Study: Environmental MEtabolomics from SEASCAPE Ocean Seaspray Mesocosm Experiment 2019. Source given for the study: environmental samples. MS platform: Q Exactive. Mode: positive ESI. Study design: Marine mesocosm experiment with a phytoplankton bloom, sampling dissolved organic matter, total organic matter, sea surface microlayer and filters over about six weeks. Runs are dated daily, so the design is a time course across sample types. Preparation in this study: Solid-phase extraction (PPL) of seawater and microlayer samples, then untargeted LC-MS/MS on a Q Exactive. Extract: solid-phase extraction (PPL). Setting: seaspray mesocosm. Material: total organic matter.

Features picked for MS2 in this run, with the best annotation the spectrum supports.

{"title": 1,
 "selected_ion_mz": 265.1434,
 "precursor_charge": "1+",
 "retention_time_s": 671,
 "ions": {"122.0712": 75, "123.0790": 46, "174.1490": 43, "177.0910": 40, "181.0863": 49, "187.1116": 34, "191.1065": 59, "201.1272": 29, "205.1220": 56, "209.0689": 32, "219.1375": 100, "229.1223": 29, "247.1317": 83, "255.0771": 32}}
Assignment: Composition C15H21O4+; not identified further. Confidence 1.00.
Peak assignments: 247.1317 = C15H19O3+ (H2O lost); 229.1223 = C15H17O2+ (2 H2O lost); 219.1375 = C14H19O2+ (CH2O2 lost); 205.1220 = C13H17O2+ (C2H4O2 lost); 201.1272 = C14H17O+ (CH2O2 + H2O lost); 191.1065 = C12H15O2+ (C3H6O2 lost); 187.1116 = C13H15O+ (C2H6O3 lost); 181.0863 = C10H13O3+ (C5H8O lost); 177.0910 = C11H13O2+ (C4H8O2 lost)

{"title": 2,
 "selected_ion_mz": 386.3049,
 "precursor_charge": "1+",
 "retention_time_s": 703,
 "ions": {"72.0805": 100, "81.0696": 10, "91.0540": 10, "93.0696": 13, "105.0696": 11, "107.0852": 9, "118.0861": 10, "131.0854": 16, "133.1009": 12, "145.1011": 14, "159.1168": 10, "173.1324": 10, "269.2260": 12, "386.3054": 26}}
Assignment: Composition C25H40NO2+; not identified further. Confidence 0.96.
Peak assignments: 386.3054 = C25H40NO2+ precursor; 269.2260 = C20H29+; 173.1324 = C13H17+; 159.1168 = C12H15+; 145.1011 = C11H13+; 133.1009 = C10H13+; 131.0854 = C10H11+; 118.0861 = C5H12NO2+; 107.0852 = C8H11+; 105.0696 = C8H9+; 93.0696 = C7H9+; 91.0540 = C7H7+; 81.0696 = C6H9+; 72.0805 = C4H10N+

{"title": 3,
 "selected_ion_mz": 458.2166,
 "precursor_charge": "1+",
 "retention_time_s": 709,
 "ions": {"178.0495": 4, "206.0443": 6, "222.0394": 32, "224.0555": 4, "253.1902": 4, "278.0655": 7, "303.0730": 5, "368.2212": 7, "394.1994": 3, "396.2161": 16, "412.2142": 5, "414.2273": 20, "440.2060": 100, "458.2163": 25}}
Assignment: Ion C25H32NO7+, likely [M+H]+ of C25H31NO7; structure open. Confidence 0.77.
Peak assignments: 458.2163 = C25H32NO7+ precursor; 440.2060 = C25H30NO6+ (H2O lost); 414.2273 = C24H32NO5+ (CO2 lost); 396.2161 = C24H30NO4+ (CH2O3 lost); 368.2212 = C23H30NO3+ (C2H2O4 lost); 278.0655 = C13H12NO6+; 224.0555 = C10H10NO5+; 222.0394 = C10H8NO5+; 206.0443 = C10H8NO4+; 178.0495 = C9H8NO3+
Ranked candidates for C25H31NO7 [M+H]+: Thallusin, CC1(C)CCCC2(C)C1CCC1(C)OC(C(=O)O)=C(c3ccc(C(=O)O)nc3C(=O)O)CC12: 34%; something else: 66%

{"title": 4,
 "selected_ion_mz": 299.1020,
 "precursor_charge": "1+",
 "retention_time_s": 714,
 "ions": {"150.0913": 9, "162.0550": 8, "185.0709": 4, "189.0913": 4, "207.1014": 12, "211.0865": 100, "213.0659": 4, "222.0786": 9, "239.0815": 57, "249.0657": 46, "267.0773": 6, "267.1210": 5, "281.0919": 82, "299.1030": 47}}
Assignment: Ion C16H15N2O4+, likely [M+H]+ of C16H14N2O4; structure open. Likely class: Harmala alkaloids. Confidence 0.97.
Peak assignments: 299.1030 = C16H15N2O4+ precursor; 281.0919 = C16H13N2O3+ (H2O lost); 249.0657 = C15H9N2O2+ (CH6O2 lost); 239.0815 = C14H11N2O2+ (C2H4O2 lost); 211.0865 = C13H11N2O+ (C3H4O3 lost); 185.0709 = C11H9N2O+; 162.0550 = C9H8NO2+
Ranked candidates for C16H14N2O4 [M+H]+: COC(=O)C(O)CC(=O)c1nccc2c1[nH]c1ccccc12 (in silico): 15%; something else: 85%

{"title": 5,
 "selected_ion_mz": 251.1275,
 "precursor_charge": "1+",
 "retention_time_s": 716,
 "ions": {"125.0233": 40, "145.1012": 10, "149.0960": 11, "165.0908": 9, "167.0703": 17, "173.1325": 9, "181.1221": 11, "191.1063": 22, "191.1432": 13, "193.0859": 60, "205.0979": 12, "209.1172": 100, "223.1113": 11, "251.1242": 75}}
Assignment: Composition C14H19O4+; not identified further. Confidence 1.00.
Peak assignments: 209.1172 = C12H17O3+ (C2H2O lost); 193.0859 = C11H13O3+ (C3H6O lost); 191.1063 = C12H15O2+ (C2H4O2 lost); 181.1221 = C11H17O2+ (C3H2O2 lost); 173.1325 = C13H17+ (CH2O4 lost); 167.0703 = C9H11O3+ (C5H8O lost); 165.0908 = C10H13O2+ (C4H6O2 lost); 149.0960 = C10H13O+; 145.1012 = C11H13+; 125.0233 = C6H5O3+

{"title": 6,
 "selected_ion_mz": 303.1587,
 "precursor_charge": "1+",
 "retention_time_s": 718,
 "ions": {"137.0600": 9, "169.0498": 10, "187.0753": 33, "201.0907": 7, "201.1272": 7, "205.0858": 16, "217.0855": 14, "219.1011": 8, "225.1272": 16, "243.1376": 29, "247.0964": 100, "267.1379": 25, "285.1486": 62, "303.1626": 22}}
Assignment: Composition C18H23O4+; not identified further. Confidence 1.00.
Peak assignments: 285.1486 = C18H21O3+ (H2O lost); 267.1379 = C18H19O2+ (2 H2O lost); 247.0964 = C14H15O4+ (C4H8 lost); 243.1376 = C16H19O2+ (C2H4O2 lost); 225.1272 = C16H17O+ (C2H6O3 lost); 219.1011 = C13H15O3+ (C5H8O lost); 217.0855 = C13H13O3+ (C5H10O lost); 205.0858 = C12H13O3+ (C6H10O lost); 201.1272 = C14H17O+; 201.0907 = C13H13O2+; 187.0753 = C12H11O2+; 169.0498 = C8H9O4+; 137.0600 = C8H9O2+

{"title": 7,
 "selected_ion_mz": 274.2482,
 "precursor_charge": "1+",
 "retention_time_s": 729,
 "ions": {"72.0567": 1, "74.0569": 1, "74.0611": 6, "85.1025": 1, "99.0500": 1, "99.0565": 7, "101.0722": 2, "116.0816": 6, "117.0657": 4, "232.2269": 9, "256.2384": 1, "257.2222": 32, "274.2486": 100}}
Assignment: Ion C14H32N3O2+, likely [M+H]+ of C14H31N3O2; structure open. Confidence 0.99.
Peak assignments: 274.2486 = C14H32N3O2+ precursor; 257.2222 = C14H29N2O2+ (NH3 lost); 232.2269 = C13H30NO2+ (CH2N2 lost); 117.0657 = C4H9N2O2+; 116.0816 = C4H10N3O+
Ranked candidates for C14H31N3O2 [M+H]+: 2-(3-decoxy-2-hydroxypropyl)guanidine, CCCCCCCCCCOCC(O)CN=C(N)N: 48%; something else: 52%

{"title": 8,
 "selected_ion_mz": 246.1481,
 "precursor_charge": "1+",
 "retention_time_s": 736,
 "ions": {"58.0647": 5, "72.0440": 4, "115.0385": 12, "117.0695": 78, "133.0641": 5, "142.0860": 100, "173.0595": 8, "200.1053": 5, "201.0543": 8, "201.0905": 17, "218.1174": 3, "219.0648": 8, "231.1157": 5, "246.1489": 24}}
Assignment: Composition C15H20NO2+; not identified further. Confidence 0.99.
Peak assignments: 246.1489 = C15H20NO2+ precursor; 201.0905 = C13H13O2+ (C2H7N lost); 173.0595 = C11H9O2+ (C4H11N lost); 142.0860 = C7H12NO2+; 133.0641 = C9H9O+; 117.0695 = C9H9+; 58.0647 = C3H8N+

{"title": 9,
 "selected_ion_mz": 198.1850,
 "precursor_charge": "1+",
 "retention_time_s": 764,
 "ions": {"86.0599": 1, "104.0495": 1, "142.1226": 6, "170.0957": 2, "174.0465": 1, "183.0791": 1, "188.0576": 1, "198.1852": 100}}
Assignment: Composition C12H24NO+; not identified further. Possibly formed in the source. Confidence 0.91.
Peak assignments: 198.1852 = C12H24NO+ precursor; 142.1226 = C8H16NO+ (C4H8 lost); 86.0599 = C4H8NO+

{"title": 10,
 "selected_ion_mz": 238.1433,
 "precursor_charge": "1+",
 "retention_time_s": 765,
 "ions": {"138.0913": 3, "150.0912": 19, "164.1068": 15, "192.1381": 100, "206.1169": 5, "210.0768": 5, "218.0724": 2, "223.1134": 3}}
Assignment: Ion C13H20NO3+, likely [M+H]+ of C13H19NO3; structure open. Confidence 0.91.
Peak assignments: 206.1169 = C12H16NO2+ (CH4O lost); 192.1381 = C12H18NO+ (CH2O2 lost); 164.1068 = C10H14NO+ (C3H6O2 lost); 150.0912 = C9H12NO+ (C4H8O2 lost)

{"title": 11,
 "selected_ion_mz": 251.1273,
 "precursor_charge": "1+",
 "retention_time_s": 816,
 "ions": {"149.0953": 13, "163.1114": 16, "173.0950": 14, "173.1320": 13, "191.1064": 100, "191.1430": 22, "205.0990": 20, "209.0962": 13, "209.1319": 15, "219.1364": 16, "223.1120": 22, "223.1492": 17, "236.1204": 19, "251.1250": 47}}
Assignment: Composition C14H19O4+; not identified further. Confidence 0.99.
Peak assignments: 251.1250 = C14H19O4+ precursor; 191.1064 = C12H15O2+ (C2H4O2 lost); 173.1320 = C13H17+ (CH2O4 lost); 173.0950 = C12H13O+ (C2H6O3 lost); 163.1114 = C11H15O+ (C3H4O3 lost); 149.0953 = C10H13O+

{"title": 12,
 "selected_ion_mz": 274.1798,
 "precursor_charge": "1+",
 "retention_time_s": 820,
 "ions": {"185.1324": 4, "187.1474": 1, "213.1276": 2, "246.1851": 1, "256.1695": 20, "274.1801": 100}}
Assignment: Composition C17H24NO2+; not identified further. Confidence 0.99.
Peak assignments: 274.1801 = C17H24NO2+ precursor; 256.1695 = C17H22NO+ (H2O lost); 246.1851 = C16H24NO+ (CO lost); 213.1276 = C15H17O+ (C2H7NO lost); 185.1324 = C14H17+ (C3H7NO2 lost)
Ranked candidates for C17H23NO2 [M+H]+: C=C1CCCC2(C)C=C3C(=C(C)C(=O)N3CCO)CC12: 25%; something else: 75%
